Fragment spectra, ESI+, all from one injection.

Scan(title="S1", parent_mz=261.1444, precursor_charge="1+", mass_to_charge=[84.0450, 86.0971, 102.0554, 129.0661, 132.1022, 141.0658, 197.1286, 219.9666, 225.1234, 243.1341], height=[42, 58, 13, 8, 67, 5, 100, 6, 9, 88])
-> Likely formula C11H20N2O5 ([M+H]+, ion C11H21N2O5+). Likely class: Carboxylic acids and derivatives. Estimated probability 0.95. Elutes at 4.2 min.
Assigned peaks: 243.1341 C11H19N2O4+ loss of H2O; 225.1234 C11H17N2O3+ loss of 2 H2O; 197.1286 C10H17N2O2+ loss of CH2O2 + H2O; 141.0658 C6H9N2O2+; 132.1022 C6H14NO2+; 129.0661 C5H9N2O2+; 102.0554 C4H8NO2+; 86.0971 C5H12N+; 84.0450 C4H6NO+
Chance of each structure for C11H20N2O5 [M+H]+: Glu-Leu, CC(C)CC(NC(=O)C(N)CCC(=O)O)C(=O)O (0.50); glutamylisoleucine, CCC(C)C(NC(=O)C(N)CCC(=O)O)C(=O)O (0.04); other (0.46)

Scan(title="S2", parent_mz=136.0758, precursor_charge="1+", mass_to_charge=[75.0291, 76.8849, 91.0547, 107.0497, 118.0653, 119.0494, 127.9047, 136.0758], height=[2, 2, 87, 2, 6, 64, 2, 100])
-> Composition C8H10NO+; not identified further. May be an in-source fragment. Estimated probability 1.00. Elutes at 4.2 min.
Assigned peaks: 136.0758 C8H10NO+ (precursor); 119.0494 C8H7O+ loss of NH3; 118.0653 C8H8N+ loss of H2O; 91.0547 C7H7+ loss of CH3NO

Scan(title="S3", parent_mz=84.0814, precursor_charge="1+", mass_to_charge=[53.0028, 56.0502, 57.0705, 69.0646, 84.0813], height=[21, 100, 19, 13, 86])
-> Composition C5H10N+; not identified further. Estimated probability 0.92. Elutes at 4.1 min.
Assigned peaks: 84.0813 C5H10N+ (precursor); 57.0705 C4H9+ loss of HCN; 56.0502 C3H6N+ loss of C2H4
Chance of each structure for C5H9N [M+H]+: Pentanenitrile, CCCCC#N (0.25); 2-Methylbutyronitrile, CCC(C)C#N (0.05); N-ethylcyclopropen-1-amine, CCNC1=CC1 (0.03); other (0.67)

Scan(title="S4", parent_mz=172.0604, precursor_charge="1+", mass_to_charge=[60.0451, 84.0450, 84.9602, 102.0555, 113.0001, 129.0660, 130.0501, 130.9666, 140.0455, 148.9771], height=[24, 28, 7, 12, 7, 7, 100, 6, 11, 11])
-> Composition C7H10NO4+; not identified further. May be an in-source fragment. Estimated probability 1.00. Elutes at 4.1 min.
Assigned peaks: 130.0501 C5H8NO3+ loss of C2H2O; 102.0555 C4H8NO2+ loss of C3H2O2; 84.0450 C4H6NO+ loss of C3H4O3; 60.0451 C2H6NO+

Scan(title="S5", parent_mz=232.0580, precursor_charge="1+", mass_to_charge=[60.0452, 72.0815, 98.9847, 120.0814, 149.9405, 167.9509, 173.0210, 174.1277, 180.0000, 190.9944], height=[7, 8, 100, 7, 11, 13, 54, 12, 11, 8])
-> Composition C5H15NO7P+; not identified further. Likely class: Glycerophospholipids. Estimated probability 0.96. Elutes at 4.1 min.
Assigned peaks: 173.0210 C3H10O6P+ loss of C2H5NO; 98.9847 H4O4P+; 72.0815 C4H10N+; 60.0452 C2H6NO+

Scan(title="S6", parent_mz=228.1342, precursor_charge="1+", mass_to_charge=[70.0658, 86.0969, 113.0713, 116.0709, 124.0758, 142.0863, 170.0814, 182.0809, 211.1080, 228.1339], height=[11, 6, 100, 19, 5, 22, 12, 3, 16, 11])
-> Likely formula C10H17N3O3 ([M+H]+, ion C10H18N3O3+). Likely class: Carboxylic acids and derivatives. Estimated probability 0.96. Elutes at 4.1 min.
Assigned peaks: 228.1339 C10H18N3O3+ (precursor); 211.1080 C10H15N2O3+ loss of NH3; 170.0814 C8H12NO3+ loss of C2H6N2; 142.0863 C7H12NO2+ loss of C3H6N2O; 124.0758 C7H10NO+; 116.0709 C5H10NO2+; 113.0713 C5H9N2O+; 86.0969 C5H12N+; 70.0658 C4H8N+

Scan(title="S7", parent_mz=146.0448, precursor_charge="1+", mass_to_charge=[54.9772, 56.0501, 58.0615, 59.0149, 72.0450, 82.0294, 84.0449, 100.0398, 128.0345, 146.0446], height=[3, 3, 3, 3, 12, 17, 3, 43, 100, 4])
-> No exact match. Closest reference: Aminoadipate, NC(CCCC(=O)O)C(=O)O ([M+H]+ 162.0761), shifted by -16.0313 (-CH4). Ion C5H8NO4+, neutral C5H7NO4. The link is tentative. Elutes at 4.1 min.
Assigned peaks: 146.0446 C5H8NO4+ (precursor); 128.0345 C5H6NO3+ loss of H2O; 100.0398 C4H6NO2+ loss of CH2O2; 84.0449 C4H6NO+ loss of CH2O3; 82.0294 C4H4NO+ loss of CH2O2 + H2O; 72.0450 C3H6NO+ loss of C2H2O3; 56.0501 C3H6N+ loss of C2H2O4

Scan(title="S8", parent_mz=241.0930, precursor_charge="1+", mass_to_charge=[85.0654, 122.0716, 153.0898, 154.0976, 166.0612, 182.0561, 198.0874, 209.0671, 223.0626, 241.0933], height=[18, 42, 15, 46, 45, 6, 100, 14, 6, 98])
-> Composition C9H13N4O4+; not identified further. Estimated probability 0.95. Elutes at 4.2 min.
Assigned peaks: 241.0933 C9H13N4O4+ (precursor); 209.0671 C8H9N4O3+ loss of CH4O; 198.0874 C8H12N3O3+ loss of HNCO; 182.0561 C7H8N3O3+ loss of C2H5NO; 166.0612 C7H8N3O2+ loss of C2H5NO2; 154.0976 C7H12N3O+ loss of C2HNO3; 153.0898 C7H11N3O+•; 122.0716 C6H8N3+; 85.0654 C5H9O+

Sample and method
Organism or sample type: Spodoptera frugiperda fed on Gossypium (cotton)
MS platform: Q Exactive
Preparation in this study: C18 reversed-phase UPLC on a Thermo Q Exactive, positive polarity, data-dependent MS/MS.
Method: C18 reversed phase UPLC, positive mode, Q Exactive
Material: larval midgut content
Dataset: Massive Cotton pos gutcontent faeces
Repository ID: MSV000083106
